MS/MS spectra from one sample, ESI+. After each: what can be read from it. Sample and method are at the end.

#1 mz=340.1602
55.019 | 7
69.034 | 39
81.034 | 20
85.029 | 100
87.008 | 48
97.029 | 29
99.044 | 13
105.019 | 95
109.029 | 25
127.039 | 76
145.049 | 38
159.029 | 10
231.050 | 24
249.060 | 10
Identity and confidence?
Ion C13H26NO9+, likely [M+NH4]+ of C13H22O9; structure open. Estimated probability 0.99. Collision energy 27.5.
Assigned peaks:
55.019 = C3H3O+
69.034 = C4H5O+
81.034 = C5H5O+
85.029 = C4H5O2+
87.008 = C3H3O3+
97.029 = C5H5O2+
99.044 = C5H7O2+
105.019 = C3H5O4+
109.029 = C6H5O2+
127.039 = C6H7O3+
145.049 = C6H9O4+ (loss of C7H17NO5)
159.029 = C6H7O5+ (loss of C7H19NO4)
Candidates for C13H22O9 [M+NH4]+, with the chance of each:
CCCCOC1OC(COC(=O)CC(=O)O)C(O)C(O)C1O (in silico), p=11%
CC(C)COC1OC(COC(=O)CC(=O)O)C(O)C(O)C1O (in silico), p=3%
something else, p=86%

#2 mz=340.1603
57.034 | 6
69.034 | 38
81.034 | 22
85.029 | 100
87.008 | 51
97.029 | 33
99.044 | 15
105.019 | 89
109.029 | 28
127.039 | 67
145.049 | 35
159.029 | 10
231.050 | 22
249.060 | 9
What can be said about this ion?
Ion C13H26NO9+, likely [M+NH4]+ of C13H22O9; structure open. Estimated probability 0.99. Collision energy 27.5.
Assigned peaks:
57.034 = C3H5O+
69.034 = C4H5O+
81.034 = C5H5O+
85.029 = C4H5O2+
87.008 = C3H3O3+
97.029 = C5H5O2+
99.044 = C5H7O2+
105.019 = C3H5O4+
109.029 = C6H5O2+
127.039 = C6H7O3+
145.049 = C6H9O4+ (loss of C7H17NO5)
159.029 = C6H7O5+ (loss of C7H19NO4)
Candidates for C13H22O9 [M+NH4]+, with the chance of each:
CCCCOC1OC(COC(=O)CC(=O)O)C(O)C(O)C1O (in silico), p=11%
CC(C)COC1OC(COC(=O)CC(=O)O)C(O)C(O)C1O (in silico), p=3%
something else, p=86%

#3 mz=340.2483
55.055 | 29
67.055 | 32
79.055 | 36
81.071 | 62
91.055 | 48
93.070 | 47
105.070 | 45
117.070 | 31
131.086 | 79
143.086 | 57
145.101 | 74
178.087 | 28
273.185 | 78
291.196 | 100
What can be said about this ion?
Composition C19H34NO4+; not identified further. Estimated probability 0.99. Collision energy 27.5.
Assigned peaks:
55.055 = C4H7+
67.055 = C5H7+
79.055 = C6H7+
81.071 = C6H9+
91.055 = C7H7+
93.070 = C7H9+
105.070 = C8H9+
117.070 = C9H9+
131.086 = C10H11+
143.086 = C11H11+ (loss of C8H23NO4)
145.101 = C11H13+ (loss of C8H21NO4)
178.087 = C10H12NO2+ (loss of C9H22O2)
273.185 = C18H25O2+ (loss of CH9NO2)
291.196 = C18H27O3+ (loss of CH7NO)

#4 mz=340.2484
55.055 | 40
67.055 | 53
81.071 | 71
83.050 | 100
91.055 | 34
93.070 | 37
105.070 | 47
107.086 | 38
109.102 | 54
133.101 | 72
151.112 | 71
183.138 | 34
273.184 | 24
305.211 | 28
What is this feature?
Ion C19H34NO4+, likely [M+NH4]+ of C19H30O4; structure open. Estimated probability 0.98. Collision energy 27.5.
Assigned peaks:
55.055 = C4H7+
67.055 = C5H7+
81.071 = C6H9+
83.050 = C5H7O+
91.055 = C7H7+
93.070 = C7H9+
105.070 = C8H9+
107.086 = C8H11+
109.102 = C8H13+
133.101 = C10H13+
151.112 = C10H15O+ (loss of C9H19NO3)
183.138 = C11H19O2+ (loss of C8H15NO2)
273.184 = C18H25O2+ (loss of CH9NO2)
305.211 = C19H29O3+ (loss of H2O + NH3)

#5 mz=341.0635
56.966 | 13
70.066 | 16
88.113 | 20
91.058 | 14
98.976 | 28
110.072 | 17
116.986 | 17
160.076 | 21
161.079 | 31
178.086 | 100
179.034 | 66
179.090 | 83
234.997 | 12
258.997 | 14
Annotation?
Unassigned. Collision energy 27.5.

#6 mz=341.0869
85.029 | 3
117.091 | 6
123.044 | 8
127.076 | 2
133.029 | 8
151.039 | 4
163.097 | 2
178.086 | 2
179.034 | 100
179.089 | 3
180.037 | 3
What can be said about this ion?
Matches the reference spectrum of Esculin. Formula C15H16O9, ion [M+H]+, structure O=c1ccc2cc(OC3OC(CO)C(O)C(O)C3O)c(O)cc2o1. The isomer Cichoriin (O=c1ccc2cc(O)c(OC3OC(CO)C(O)C(O)C3O)cc2o1) fits about as well. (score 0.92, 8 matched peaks). Collision energy 27.5.
Assigned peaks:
85.029 = C4H5O2+
123.044 = C7H7O2+
133.029 = C8H5O2+
151.039 = C8H7O3+ (loss of C7H10O6)
179.034 = C9H7O4+ (loss of C6H10O5)

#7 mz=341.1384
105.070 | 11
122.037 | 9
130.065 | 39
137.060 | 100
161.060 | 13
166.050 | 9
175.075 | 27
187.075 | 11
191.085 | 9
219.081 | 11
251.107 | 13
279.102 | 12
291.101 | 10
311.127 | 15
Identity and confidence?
Composition C20H21O5+; not identified further. Estimated probability 1.00. Collision energy 27.5.
Assigned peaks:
105.070 = C8H9+
137.060 = C8H9O2+
161.060 = C10H9O2+ (loss of C10H12O3)
175.075 = C11H11O2+ (loss of C9H10O3)
187.075 = C12H11O2+ (loss of C8H10O3)
191.085 = C15H11+ (loss of C5H10O5)
219.081 = C16H11O+ (loss of C4H10O4)
251.107 = C17H15O2+ (loss of C3H6O3)
279.102 = C18H15O3+ (loss of C2H6O2)
311.127 = C19H19O4+ (loss of CH2O)

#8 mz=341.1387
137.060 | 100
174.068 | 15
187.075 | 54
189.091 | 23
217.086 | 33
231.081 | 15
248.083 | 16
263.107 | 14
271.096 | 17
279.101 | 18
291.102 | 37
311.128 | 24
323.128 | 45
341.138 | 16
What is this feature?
Composition C20H21O5+; not identified further. Estimated probability 1.00. Collision energy 27.5.
Assigned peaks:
137.060 = C8H9O2+
174.068 = C11H10O2+•
187.075 = C12H11O2+ (loss of C8H10O3)
189.091 = C12H13O2+ (loss of C8H8O3)
217.086 = C13H13O3+ (loss of C7H8O2)
231.081 = C17H11O+ (loss of C3H10O4)
248.083 = C17H12O2+•
263.107 = C18H15O2+ (loss of C2H6O3)
271.096 = C16H15O4+ (loss of C4H6O)
279.101 = C18H15O3+ (loss of C2H6O2)
291.102 = C19H15O3+ (loss of CH6O2)
311.128 = C19H19O4+ (loss of CH2O)
323.128 = C20H19O4+ (loss of H2O)
341.138 = C20H21O5+ precursor

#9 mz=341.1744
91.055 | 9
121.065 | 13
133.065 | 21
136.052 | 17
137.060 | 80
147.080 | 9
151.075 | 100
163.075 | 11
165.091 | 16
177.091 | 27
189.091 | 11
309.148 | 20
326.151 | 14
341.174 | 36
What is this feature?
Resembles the [M+H-2H2O]+ spectrum of Secoisolariciresinol (COc1cc(CC(CO)C(CO)Cc2ccc(O)c(OC)c2)ccc1O, m/z 327.1591); the precursor differs by +CH2. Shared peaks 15, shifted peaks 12. Ion formula C21H25O4+. The formula is firmer than the structure. Collision energy 27.5.
Assigned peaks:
91.055 = C7H7+
121.065 = C8H9O+
133.065 = C9H9O+
136.052 = C8H8O2+•
137.060 = C8H9O2+
147.080 = C10H11O+ (loss of C11H14O3)
151.075 = C9H11O2+ (loss of C12H14O2)
163.075 = C10H11O2+ (loss of C11H14O2)
165.091 = C10H13O2+ (loss of C11H12O2)
177.091 = C11H13O2+ (loss of C10H12O2)
189.091 = C12H13O2+ (loss of C9H12O2)
309.148 = C20H21O3+ (loss of CH4O)
341.174 = C21H25O4+ precursor

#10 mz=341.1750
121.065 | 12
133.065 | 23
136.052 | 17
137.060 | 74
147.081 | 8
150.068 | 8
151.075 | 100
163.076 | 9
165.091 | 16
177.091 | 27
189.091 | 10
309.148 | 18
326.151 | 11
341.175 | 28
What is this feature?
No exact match. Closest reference: Secoisolariciresinol, COc1cc(CC(CO)C(CO)Cc2ccc(O)c(OC)c2)ccc1O ([M+H-2H2O]+ 327.1591), shifted by +14.0157 (+CH2). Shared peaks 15, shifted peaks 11. That gives C21H25O4+. The formula is firmer than the structure. Collision energy 27.5.
Assigned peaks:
121.065 = C8H9O+
133.065 = C9H9O+
136.052 = C8H8O2+•
137.060 = C8H9O2+
147.081 = C10H11O+ (loss of C11H14O3)
151.075 = C9H11O2+ (loss of C12H14O2)
163.076 = C10H11O2+ (loss of C11H14O2)
165.091 = C10H13O2+ (loss of C11H12O2)
177.091 = C11H13O2+ (loss of C10H12O2)
189.091 = C12H13O2+ (loss of C9H12O2)
309.148 = C20H21O3+ (loss of CH4O)
341.175 = C21H25O4+ precursor

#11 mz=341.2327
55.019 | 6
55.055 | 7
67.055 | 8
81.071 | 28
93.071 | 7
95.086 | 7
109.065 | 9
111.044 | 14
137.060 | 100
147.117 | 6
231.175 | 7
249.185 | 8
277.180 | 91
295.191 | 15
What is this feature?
Ion C19H33O5+, likely [M+H]+ of C19H32O5; structure open. Estimated probability 0.94. Collision energy 27.5.
Assigned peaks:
55.019 = C3H3O+
55.055 = C4H7+
67.055 = C5H7+
81.071 = C6H9+
93.071 = C7H9+
95.086 = C7H11+
109.065 = C7H9O+
111.044 = C6H7O2+
137.060 = C8H9O2+
147.117 = C11H15+ (loss of C8H18O5)
231.175 = C16H23O+ (loss of C3H10O4)
249.185 = C16H25O2+ (loss of C3H8O3)
277.180 = C17H25O3+ (loss of C2H8O2)
295.191 = C17H27O4+ (loss of C2H6O)
Candidates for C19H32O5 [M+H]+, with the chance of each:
COC(=O)CCCCCCCCCCC1(OC)OC(=O)C(C)=C1C, p=26%
CCOC(=O)CCCCCCCCCCC1(O)OC(=O)C(C)=C1C (in silico), p=3%
something else, p=71%

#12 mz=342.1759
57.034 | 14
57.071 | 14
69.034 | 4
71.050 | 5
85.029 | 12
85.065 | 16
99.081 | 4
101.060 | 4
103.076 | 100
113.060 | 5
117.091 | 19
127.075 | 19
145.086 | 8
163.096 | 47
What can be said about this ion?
Ion C13H28NO9+, likely [M+NH4]+ of C13H24O9; structure open. Class: Fatty Acyls. Estimated probability 0.98. Collision energy 27.5.
Assigned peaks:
57.034 = C3H5O+
57.071 = C4H9+
69.034 = C4H5O+
71.050 = C4H7O+
85.029 = C4H5O2+
85.065 = C5H9O+
101.060 = C5H9O2+
103.076 = C5H11O2+
113.060 = C6H9O2+
117.091 = C6H13O2+
127.075 = C7H11O2+
145.086 = C7H13O3+ (loss of C6H15NO6)
163.096 = C7H15O4+ (loss of C6H13NO5)

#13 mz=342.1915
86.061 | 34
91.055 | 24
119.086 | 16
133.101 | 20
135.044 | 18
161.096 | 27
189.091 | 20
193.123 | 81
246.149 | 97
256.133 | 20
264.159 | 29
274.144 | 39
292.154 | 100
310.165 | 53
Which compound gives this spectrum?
Ion C17H28NO6+, likely [M+H]+ of C17H27NO6; structure open. Estimated probability 0.90. Collision energy 27.5.
Assigned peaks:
86.061 = C4H8NO+
91.055 = C7H7+
119.086 = C9H11+
133.101 = C10H13+
135.044 = C8H7O2+
161.096 = C11H13O+ (loss of C6H15NO5)
193.123 = C12H17O2+ (loss of C5H11NO4)
246.149 = C15H20NO2+ (loss of C2H8O4)
256.133 = C16H18NO2+ (loss of CH10O4)
264.159 = C15H22NO3+ (loss of C2H6O3)
274.144 = C16H20NO3+ (loss of CH8O3)
292.154 = C16H22NO4+ (loss of CH6O2)
310.165 = C16H24NO5+ (loss of CH4O)

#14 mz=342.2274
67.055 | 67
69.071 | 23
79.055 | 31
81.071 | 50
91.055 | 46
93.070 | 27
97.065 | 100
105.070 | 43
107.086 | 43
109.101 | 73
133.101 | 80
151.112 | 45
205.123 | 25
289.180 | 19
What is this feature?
Ion C18H32NO5+, likely [M+NH4]+ of C18H28O5; structure open. Estimated probability 0.97. Collision energy 27.5.
Assigned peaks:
67.055 = C5H7+
69.071 = C5H9+
79.055 = C6H7+
81.071 = C6H9+
91.055 = C7H7+
93.070 = C7H9+
97.065 = C6H9O+
105.070 = C8H9+
107.086 = C8H11+
109.101 = C8H13+
133.101 = C10H13+
151.112 = C10H15O+ (loss of C8H17NO4)
289.180 = C18H25O3+ (loss of 2 H2O + NH3)

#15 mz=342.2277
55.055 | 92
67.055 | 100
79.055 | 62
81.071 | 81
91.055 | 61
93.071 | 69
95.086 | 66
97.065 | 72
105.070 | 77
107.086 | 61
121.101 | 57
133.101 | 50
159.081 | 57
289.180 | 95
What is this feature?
Ion C18H32NO5+, likely [M+NH4]+ of C18H28O5; structure open. Estimated probability 0.95. Collision energy 27.5.
Assigned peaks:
55.055 = C4H7+
67.055 = C5H7+
79.055 = C6H7+
81.071 = C6H9+
91.055 = C7H7+
93.071 = C7H9+
95.086 = C7H11+
97.065 = C6H9O+
105.070 = C8H9+
107.086 = C8H11+
121.101 = C9H13+
133.101 = C10H13+
159.081 = C11H11O+ (loss of C7H21NO4)
289.180 = C18H25O3+ (loss of 2 H2O + NH3)

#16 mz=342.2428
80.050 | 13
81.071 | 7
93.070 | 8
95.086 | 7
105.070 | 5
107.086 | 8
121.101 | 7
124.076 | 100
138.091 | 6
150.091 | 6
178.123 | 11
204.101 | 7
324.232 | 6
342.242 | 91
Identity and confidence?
Composition C22H32NO2+; not identified further. Estimated probability 1.00. Collision energy 27.5.
Assigned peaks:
80.050 = C5H6N+
81.071 = C6H9+
93.070 = C7H9+
95.086 = C7H11+
105.070 = C8H9+
107.086 = C8H11+
121.101 = C9H13+
124.076 = C7H10NO+
138.091 = C8H12NO+
150.091 = C9H12NO+ (loss of C13H20O)
178.123 = C11H16NO+ (loss of C11H16O)
204.101 = C12H14NO2+ (loss of C10H18)
324.232 = C22H30NO+ (loss of H2O)
342.242 = C22H32NO2+ precursor

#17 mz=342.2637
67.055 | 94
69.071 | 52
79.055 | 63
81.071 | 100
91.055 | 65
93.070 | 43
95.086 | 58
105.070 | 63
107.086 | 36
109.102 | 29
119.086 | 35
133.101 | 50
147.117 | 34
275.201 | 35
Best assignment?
Ion C19H36NO4+, likely [M+NH4]+ of C19H32O4; structure open. Estimated probability 0.98. Collision energy 27.5.
Assigned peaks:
67.055 = C5H7+
69.071 = C5H9+
79.055 = C6H7+
81.071 = C6H9+
91.055 = C7H7+
93.070 = C7H9+
95.086 = C7H11+
105.070 = C8H9+
107.086 = C8H11+
109.102 = C8H13+
119.086 = C9H11+
133.101 = C10H13+
147.117 = C11H15+ (loss of C8H21NO4)
275.201 = C18H27O2+ (loss of CH9NO2)

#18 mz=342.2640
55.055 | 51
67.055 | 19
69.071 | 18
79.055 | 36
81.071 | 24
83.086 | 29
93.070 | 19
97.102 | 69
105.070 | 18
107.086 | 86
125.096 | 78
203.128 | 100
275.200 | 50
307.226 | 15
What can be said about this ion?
Ion C19H36NO4+, likely [M+NH4]+ of C19H32O4; structure open. Estimated probability 0.96. Collision energy 27.5.
Assigned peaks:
55.055 = C4H7+
67.055 = C5H7+
69.071 = C5H9+
79.055 = C6H7+
81.071 = C6H9+
83.086 = C6H11+
93.070 = C7H9+
97.102 = C7H13+
105.070 = C8H9+
107.086 = C8H11+
125.096 = C8H13O+
203.128 = C10H19O4+ (loss of C9H17N)
275.200 = C18H27O2+ (loss of CH9NO2)
307.226 = C19H31O3+ (loss of H2O + NH3)

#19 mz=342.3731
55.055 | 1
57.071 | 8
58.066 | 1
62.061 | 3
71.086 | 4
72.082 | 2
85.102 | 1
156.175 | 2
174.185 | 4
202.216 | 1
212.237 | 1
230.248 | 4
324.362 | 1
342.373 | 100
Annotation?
Ion C22H48NO+, likely [M+H]+ of C22H47NO; structure open. Estimated probability 0.98. Collision energy 27.5.
Assigned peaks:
55.055 = C4H7+
57.071 = C4H9+
58.066 = C3H8N+
62.061 = C2H8NO+
71.086 = C5H11+
72.082 = C4H10N+
85.102 = C6H13+
156.175 = C10H22N+ (loss of C12H26O)
174.185 = C10H24NO+ (loss of C12H24)
202.216 = C12H28NO+ (loss of C10H20)
212.237 = C14H30N+ (loss of C8H18O)
230.248 = C14H32NO+ (loss of C8H16)
324.362 = C22H46N+ (loss of H2O)
342.373 = C22H48NO+ precursor
Candidates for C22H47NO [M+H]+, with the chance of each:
CCCCCCCCCCCCN(CCO)CCCCCCCC (in silico), p=11%
something else, p=89%

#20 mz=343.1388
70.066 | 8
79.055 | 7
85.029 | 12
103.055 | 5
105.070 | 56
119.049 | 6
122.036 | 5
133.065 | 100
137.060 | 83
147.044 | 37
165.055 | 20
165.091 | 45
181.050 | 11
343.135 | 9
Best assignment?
Composition C16H23O8+; not identified further. Estimated probability 0.98. Collision energy 27.5.
Assigned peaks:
79.055 = C6H7+
85.029 = C4H5O2+
103.055 = C8H7+
105.070 = C8H9+
119.049 = C8H7O+
133.065 = C9H9O+
137.060 = C8H9O2+
147.044 = C9H7O2+ (loss of C7H16O6)
165.055 = C9H9O3+ (loss of C7H14O5)
165.091 = C10H13O2+ (loss of C6H10O6)
181.050 = C9H9O4+ (loss of C7H14O4)
343.135 = C16H23O8+ precursor

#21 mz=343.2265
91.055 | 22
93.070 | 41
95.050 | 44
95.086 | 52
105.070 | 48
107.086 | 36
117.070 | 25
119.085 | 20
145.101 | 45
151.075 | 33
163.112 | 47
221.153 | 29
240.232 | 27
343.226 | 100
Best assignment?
Composition C22H31O3+; not identified further. Estimated probability 1.00. Collision energy 27.5.
Assigned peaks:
91.055 = C7H7+
93.070 = C7H9+
95.050 = C6H7O+
95.086 = C7H11+
105.070 = C8H9+
107.086 = C8H11+
117.070 = C9H9+
119.085 = C9H11+
145.101 = C11H13+ (loss of C11H18O3)
151.075 = C9H11O2+ (loss of C13H20O)
163.112 = C11H15O+ (loss of C11H16O2)
221.153 = C14H21O2+ (loss of C8H10O)
343.226 = C22H31O3+ precursor

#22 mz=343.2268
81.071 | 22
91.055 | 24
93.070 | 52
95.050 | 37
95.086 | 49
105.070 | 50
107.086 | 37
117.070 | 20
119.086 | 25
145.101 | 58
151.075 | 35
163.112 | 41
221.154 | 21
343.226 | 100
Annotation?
Composition C22H31O3+; not identified further. Estimated probability 1.00. Collision energy 27.5.
Assigned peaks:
81.071 = C6H9+
91.055 = C7H7+
93.070 = C7H9+
95.050 = C6H7O+
95.086 = C7H11+
105.070 = C8H9+
107.086 = C8H11+
117.070 = C9H9+
119.086 = C9H11+
145.101 = C11H13+ (loss of C11H18O3)
151.075 = C9H11O2+ (loss of C13H20O)
163.112 = C11H15O+ (loss of C11H16O2)
221.154 = C14H21O2+ (loss of C8H10O)
343.226 = C22H31O3+ precursor

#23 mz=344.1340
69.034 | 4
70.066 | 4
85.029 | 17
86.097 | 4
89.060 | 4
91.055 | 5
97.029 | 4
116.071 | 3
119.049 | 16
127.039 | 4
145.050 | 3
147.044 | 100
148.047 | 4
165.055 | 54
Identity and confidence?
Ion C15H22NO8+, likely [M+NH4]+ of C15H18O8; structure open. Class: Organooxygen compounds. Estimated probability 0.97. Collision energy 27.5.
Assigned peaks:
85.029 = C4H5O2+
89.060 = C4H9O2+
91.055 = C7H7+
119.049 = C8H7O+
147.044 = C9H7O2+ (loss of C6H15NO6)
165.055 = C9H9O3+ (loss of C6H13NO5)
Candidates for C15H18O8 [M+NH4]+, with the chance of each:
O=C(O)C=Cc1ccc(OC2OC(CO)C(O)C(O)C2O)cc1, p=30%
Coumaroyl Hexoside, O=C(C=Cc1ccc(O)cc1)OC1OC(CO)C(O)C(O)C1O, p=8%
O=C(O)C=Cc1ccccc1OC1OC(CO)C(O)C(O)C1O, p=5%
something else, p=57%

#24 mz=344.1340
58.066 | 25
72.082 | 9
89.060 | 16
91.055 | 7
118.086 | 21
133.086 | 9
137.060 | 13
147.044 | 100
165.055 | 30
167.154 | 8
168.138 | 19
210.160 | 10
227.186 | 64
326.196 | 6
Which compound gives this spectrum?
Composition C15H22NO8+; not identified further. Estimated probability 0.98. Collision energy 27.5.
Assigned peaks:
89.060 = C4H9O2+
91.055 = C7H7+
133.086 = C6H13O3+
137.060 = C8H9O2+
147.044 = C9H7O2+ (loss of C6H15NO6)
165.055 = C9H9O3+ (loss of C6H13NO5)
168.138 = C10H18NO+ (loss of C5H4O7)

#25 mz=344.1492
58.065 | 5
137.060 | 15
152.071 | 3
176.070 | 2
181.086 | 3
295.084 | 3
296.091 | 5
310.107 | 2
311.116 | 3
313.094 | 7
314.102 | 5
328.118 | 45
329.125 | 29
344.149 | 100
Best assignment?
Composition C19H22NO5+; not identified further. Estimated probability 1.00. Collision energy 27.5.
Assigned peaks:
58.065 = C3H8N+
137.060 = C8H9O2+
152.071 = C8H10NO2+ (loss of C11H12O3)
176.070 = C10H10NO2+ (loss of C9H12O3)
181.086 = C10H13O3+ (loss of C9H9NO2)
296.091 = C17H14NO4+ (loss of C2H8O)
310.107 = C18H16NO4+ (loss of CH6O)
314.102 = C17H16NO5+ (loss of C2H6)
328.118 = C18H18NO5+ (loss of CH4)
329.125 = C18H19NO5+•
344.149 = C19H22NO5+ precursor

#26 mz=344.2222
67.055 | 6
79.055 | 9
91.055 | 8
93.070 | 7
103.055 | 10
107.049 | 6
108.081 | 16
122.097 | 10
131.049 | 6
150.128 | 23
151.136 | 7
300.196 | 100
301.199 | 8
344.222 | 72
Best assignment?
Composition C21H30NO3+; not identified further. Estimated probability 0.97. Collision energy 27.5.
Assigned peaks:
67.055 = C5H7+
79.055 = C6H7+
91.055 = C7H7+
93.070 = C7H9+
103.055 = C8H7+
107.049 = C7H7O+
108.081 = C7H10N+
122.097 = C8H12N+
131.049 = C9H7O+
150.128 = C10H16N+ (loss of C11H14O3)
300.196 = C19H26NO2+ (loss of C2H4O)
344.222 = C21H30NO3+ precursor

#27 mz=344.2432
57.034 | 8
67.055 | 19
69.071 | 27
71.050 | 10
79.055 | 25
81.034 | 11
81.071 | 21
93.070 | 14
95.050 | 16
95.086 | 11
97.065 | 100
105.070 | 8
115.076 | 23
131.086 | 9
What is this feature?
Ion C18H34NO5+, likely [M+NH4]+ of C18H30O5; structure open. Estimated probability 0.98. Collision energy 27.5.
Assigned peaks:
57.034 = C3H5O+
67.055 = C5H7+
69.071 = C5H9+
71.050 = C4H7O+
79.055 = C6H7+
81.034 = C5H5O+
81.071 = C6H9+
93.070 = C7H9+
95.050 = C6H7O+
95.086 = C7H11+
97.065 = C6H9O+
105.070 = C8H9+
115.076 = C6H11O2+
131.086 = C10H11+

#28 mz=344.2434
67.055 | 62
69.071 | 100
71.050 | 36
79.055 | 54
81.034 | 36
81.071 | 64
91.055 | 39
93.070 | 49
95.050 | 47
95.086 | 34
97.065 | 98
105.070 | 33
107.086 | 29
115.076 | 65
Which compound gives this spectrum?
Ion C18H34NO5+, likely [M+NH4]+ of C18H30O5; structure open. Estimated probability 0.98. Collision energy 27.5.
Assigned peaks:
67.055 = C5H7+
69.071 = C5H9+
71.050 = C4H7O+
79.055 = C6H7+
81.034 = C5H5O+
81.071 = C6H9+
91.055 = C7H7+
93.070 = C7H9+
95.050 = C6H7O+
95.086 = C7H11+
97.065 = C6H9O+
105.070 = C8H9+
107.086 = C8H11+
115.076 = C6H11O2+

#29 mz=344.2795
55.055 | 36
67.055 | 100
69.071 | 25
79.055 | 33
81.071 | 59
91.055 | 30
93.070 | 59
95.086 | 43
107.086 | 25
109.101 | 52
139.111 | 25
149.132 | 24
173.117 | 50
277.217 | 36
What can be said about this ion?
Ion C19H38NO4+, likely [M+NH4]+ of C19H34O4; structure open. Estimated probability 0.97. Collision energy 27.5.
Assigned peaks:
55.055 = C4H7+
67.055 = C5H7+
69.071 = C5H9+
79.055 = C6H7+
81.071 = C6H9+
91.055 = C7H7+
93.070 = C7H9+
95.086 = C7H11+
107.086 = C8H11+
109.101 = C8H13+
139.111 = C9H15O+
149.132 = C11H17+ (loss of C8H21NO4)
173.117 = C9H17O3+ (loss of C10H21NO)
277.217 = C18H29O2+ (loss of CH9NO2)

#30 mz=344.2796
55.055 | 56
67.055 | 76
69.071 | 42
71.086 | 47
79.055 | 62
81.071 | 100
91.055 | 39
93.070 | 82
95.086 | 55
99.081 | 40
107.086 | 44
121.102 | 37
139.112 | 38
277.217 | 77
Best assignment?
Ion C19H38NO4+, likely [M+NH4]+ of C19H34O4; structure open. Estimated probability 0.96. Collision energy 27.5.
Assigned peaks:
55.055 = C4H7+
67.055 = C5H7+
69.071 = C5H9+
71.086 = C5H11+
79.055 = C6H7+
81.071 = C6H9+
91.055 = C7H7+
93.070 = C7H9+
95.086 = C7H11+
99.081 = C6H11O+
107.086 = C8H11+
121.102 = C9H13+
139.112 = C9H15O+
277.217 = C18H29O2+ (loss of CH9NO2)

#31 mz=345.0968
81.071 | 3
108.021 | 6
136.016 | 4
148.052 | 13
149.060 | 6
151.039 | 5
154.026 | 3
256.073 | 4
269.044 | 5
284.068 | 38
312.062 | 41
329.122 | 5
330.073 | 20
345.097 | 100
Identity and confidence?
Ion C18H17O7+, likely [M+H]+ of C18H16O7; structure open. Estimated probability 0.96. Collision energy 27.5.
Assigned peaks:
81.071 = C6H9+
108.021 = C6H4O2+•
148.052 = C9H8O2+•
149.060 = C9H9O2+ (loss of C9H8O5)
151.039 = C8H7O3+ (loss of C10H10O4)
269.044 = C15H9O5+ (loss of C3H8O2)
284.068 = C16H12O5+•
312.062 = C17H12O6+•
330.073 = C17H14O7+•
345.097 = C18H17O7+ precursor
Candidates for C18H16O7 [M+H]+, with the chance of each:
Cirsilineol, COc1cc(-c2cc(=O)c3c(O)c(OC)c(OC)cc3o2)ccc1O, p=50%
Eupatorin, COc1ccc(-c2cc(=O)c3c(O)c(OC)c(OC)cc3o2)cc1O, p=31%
something else, p=19%

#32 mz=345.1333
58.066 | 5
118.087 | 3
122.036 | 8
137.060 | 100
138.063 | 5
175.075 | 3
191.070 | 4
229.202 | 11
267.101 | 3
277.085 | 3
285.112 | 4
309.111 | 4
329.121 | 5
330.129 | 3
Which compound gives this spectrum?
Ion C19H21O6+, likely [M+H]+ of C19H20O6; structure open. Estimated probability 0.71. Collision energy 27.5.
Assigned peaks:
137.060 = C8H9O2+
285.112 = C17H17O4+ (loss of C2H4O2)

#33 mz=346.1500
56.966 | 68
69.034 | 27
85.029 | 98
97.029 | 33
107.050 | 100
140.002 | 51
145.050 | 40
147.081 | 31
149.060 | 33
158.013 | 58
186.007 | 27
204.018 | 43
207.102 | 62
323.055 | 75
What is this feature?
Ion C15H24NO8+, likely [M+NH4]+ of C15H20O8; structure open. Estimated probability 0.99. Collision energy 27.5.
Assigned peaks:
69.034 = C4H5O+
85.029 = C4H5O2+
97.029 = C5H5O2+
107.050 = C7H7O+
145.050 = C6H9O4+
147.081 = C10H11O+ (loss of C5H13NO7)
149.060 = C9H9O2+ (loss of C6H15NO6)
207.102 = C12H15O3+ (loss of C3H9NO5)
Candidates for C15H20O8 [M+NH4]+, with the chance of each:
O=C(O)CCc1ccc(OC2OC(CO)C(O)C(O)C2O)cc1, p=32%
COC(=O)Cc1ccc(OC2OC(CO)C(O)C(O)C2O)cc1, p=4%
something else, p=64%

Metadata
Study organism: Rostellularia procumbens
Mass spectrometer: Q Exactive
Data set: Reference metabolome of Rostellularia procumbens, several tissues, redundant spectra removed
